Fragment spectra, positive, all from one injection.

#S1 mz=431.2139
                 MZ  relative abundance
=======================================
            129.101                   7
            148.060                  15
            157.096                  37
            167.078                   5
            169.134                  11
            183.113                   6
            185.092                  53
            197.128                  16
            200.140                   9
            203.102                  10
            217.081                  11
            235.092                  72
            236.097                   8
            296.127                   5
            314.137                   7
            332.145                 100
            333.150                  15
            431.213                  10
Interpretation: Peaks explained: 235.092 C8H15N2O6+, 197.128 C10H17N2O2+, 185.092 C8H13N2O3+, 157.096 C7H13N2O2+. Likely formula C18H30N4O8 ([M+H]+, ion C18H31N4O8+). Likely class: Polypeptides. Retention time: 109 s.
Ranked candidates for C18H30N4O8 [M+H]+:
- CC(C)C(N)C(=O)N1CCCC1C(=O)NC(CO)C(=O)NC(CCC(=O)O)C(=O)O (in silico): 21%
- none of these: 79%

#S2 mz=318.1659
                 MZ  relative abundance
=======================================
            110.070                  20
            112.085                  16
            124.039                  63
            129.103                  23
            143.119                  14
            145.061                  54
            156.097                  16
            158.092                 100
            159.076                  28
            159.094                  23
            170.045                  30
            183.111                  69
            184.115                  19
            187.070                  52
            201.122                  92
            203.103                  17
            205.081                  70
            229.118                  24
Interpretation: Fragments: 205.081 C7H13N2O5+, 201.122 C9H17N2O3+, 158.092 C6H12N3O2+. Likely formula C13H23N3O6 ([M+H]+, ion C13H24N3O6+). Retention time: 145 s.
Ranked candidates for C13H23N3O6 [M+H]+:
- Leu-Asp-Ala, CC(C)CC(N)C(=O)NC(CC(=O)O)C(=O)NC(C)C(=O)O: 6%
- Ile-Asp-Ala, CCC(C)C(N)C(=O)NC(CC(=O)O)C(=O)NC(C)C(=O)O: 4%
- none of these: 90%

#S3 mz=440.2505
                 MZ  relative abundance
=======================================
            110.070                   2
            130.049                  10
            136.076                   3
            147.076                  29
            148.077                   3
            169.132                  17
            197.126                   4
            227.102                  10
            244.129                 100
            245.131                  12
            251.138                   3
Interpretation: Fragment formulas: 244.129 C10H18N3O4+, 227.102 C10H15N2O4+, 169.132 C9H17N2O+, 147.076 C5H11N2O3+. Likely formula C20H33N5O6 ([M+H]+, ion C20H34N5O6+). Likely class: Polypeptides. Retention time: 122 s.
Ranked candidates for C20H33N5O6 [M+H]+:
- CC(C)C(NC(=O)C1CCCN1)C(=O)N1CCCC1C(=O)NC(CCC(N)=O)C(=O)O (in silico): 24%
- none of these: 76%

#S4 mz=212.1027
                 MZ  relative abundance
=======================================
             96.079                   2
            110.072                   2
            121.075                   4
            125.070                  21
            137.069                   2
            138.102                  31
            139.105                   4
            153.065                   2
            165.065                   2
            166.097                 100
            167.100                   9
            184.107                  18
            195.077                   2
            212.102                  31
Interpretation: Assigned ions: 184.107 C8H14N3O2+, 166.097 C8H12N3O+, 138.102 C7H12N3+, 125.070 C6H9N2O+, 121.075 C7H9N2+. Likely formula C9H13N3O3 ([M+H]+, ion C9H14N3O3+). Likely class: Carboxylic acids and derivatives. Retention time: 109 s.

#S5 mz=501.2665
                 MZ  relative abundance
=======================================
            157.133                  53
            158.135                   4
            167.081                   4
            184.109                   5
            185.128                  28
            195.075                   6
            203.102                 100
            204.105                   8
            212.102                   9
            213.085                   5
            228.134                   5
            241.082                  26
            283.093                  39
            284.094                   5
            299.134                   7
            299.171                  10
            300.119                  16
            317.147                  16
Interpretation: Main product ions: 299.134 C12H19N4O5+, 213.085 C9H13N2O4+, 212.102 C9H14N3O3+, 195.075 C9H11N2O3+, 185.128 C9H17N2O2+, 157.133 C8H17N2O+. Likely formula C21H36N6O8 ([M+H]+, ion C21H37N6O8+). Likely class: Polypeptides. Retention time: 149 s.
Ranked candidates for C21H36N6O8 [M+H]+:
- CC(C)CC(NC(=O)C(C)N)C(=O)NC(CC(N)=O)C(=O)N1CCCC1C(=O)NC(CO)C(=O)O (in silico): 7%
- CCC(C)C(NC(=O)C(C)N)C(=O)NC(CC(N)=O)C(=O)N1CCCC1C(=O)NC(CO)C(=O)O (in silico): 4%
- none of these: 89%

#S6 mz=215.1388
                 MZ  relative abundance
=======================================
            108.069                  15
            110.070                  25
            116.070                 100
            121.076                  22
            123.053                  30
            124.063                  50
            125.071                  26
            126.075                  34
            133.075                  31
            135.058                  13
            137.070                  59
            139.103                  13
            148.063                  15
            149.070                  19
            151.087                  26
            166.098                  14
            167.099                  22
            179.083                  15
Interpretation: Peaks explained: 151.087 C8H11N2O+, 137.070 C7H9N2O+, 133.075 C8H9N2+, 125.071 C6H9N2O+, 121.076 C7H9N2+, 116.070 C5H10NO2+. Likely formula C10H18N2O3 ([M+H]+, ion C10H19N2O3+). Likely class: Carboxylic acids and derivatives. Retention time: 112 s.

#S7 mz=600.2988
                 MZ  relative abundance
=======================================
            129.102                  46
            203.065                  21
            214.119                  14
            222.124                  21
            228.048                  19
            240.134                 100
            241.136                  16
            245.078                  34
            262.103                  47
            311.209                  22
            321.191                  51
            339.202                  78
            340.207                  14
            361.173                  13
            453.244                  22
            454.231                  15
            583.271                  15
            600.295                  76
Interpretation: Assigned ions: 339.202 C16H27N4O4+, 240.134 C11H18N3O3+. Likely formula C25H41N7O10 ([M+H]+, ion C25H42N7O10+). Likely class: Peptidomimetics. Retention time: 135 s.
Ranked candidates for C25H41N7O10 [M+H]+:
- CC(C)C(NC(=O)C(CCCCN)NC(=O)C1CCC(=O)N1)C(=O)NC(CC(N)=O)C(=O)NC(CCC(=O)O)C(=O)O (in silico): 15%
- none of these: 85%

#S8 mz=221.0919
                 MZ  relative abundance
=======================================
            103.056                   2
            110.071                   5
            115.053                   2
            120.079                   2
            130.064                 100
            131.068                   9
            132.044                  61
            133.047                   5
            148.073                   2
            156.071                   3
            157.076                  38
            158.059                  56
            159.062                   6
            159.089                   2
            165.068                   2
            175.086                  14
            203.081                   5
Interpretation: Peaks explained: 158.059 C10H8NO+, 157.076 C10H9N2+, 132.044 C8H6NO+, 130.064 C9H8N+. Likely formula C11H12N2O3 ([M+H]+, ion C11H13N2O3+). Likely class: Indoles and derivatives. Retention time: 119 s.
Ranked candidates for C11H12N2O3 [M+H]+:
- Oxindolylalanine, NC(CC1C(=O)Nc2ccccc21)C(=O)O: 39%
- 2-amino-3-(3-hydroxyindol-3-yl)propanoic acid, NC(CC1(O)C=Nc2ccccc21)C(=O)O: 5%
- 2-(3-amino-2-oxo-3,4-dihydro-1H-quinolin-4-yl)acetic acid, NC1C(=O)Nc2ccccc2C1CC(=O)O: 4%
- NC1CC2(O)C(O)c3ccccc3N2C1=O (in silico): 3%
- none of these: 49%

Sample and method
Source: Cutibacterium acnes
Instrument: maXis
Preparation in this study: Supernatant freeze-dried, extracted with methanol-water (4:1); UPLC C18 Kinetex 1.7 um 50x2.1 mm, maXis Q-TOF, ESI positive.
Material: culture supernatant
Time: day 10
Extract: methanol-water (4:1)
Medium: BHI broth, anaerobic
Treatment: monoculture
Strain: KPA171202
Project: C.acnes and S.aureus BHI coculture
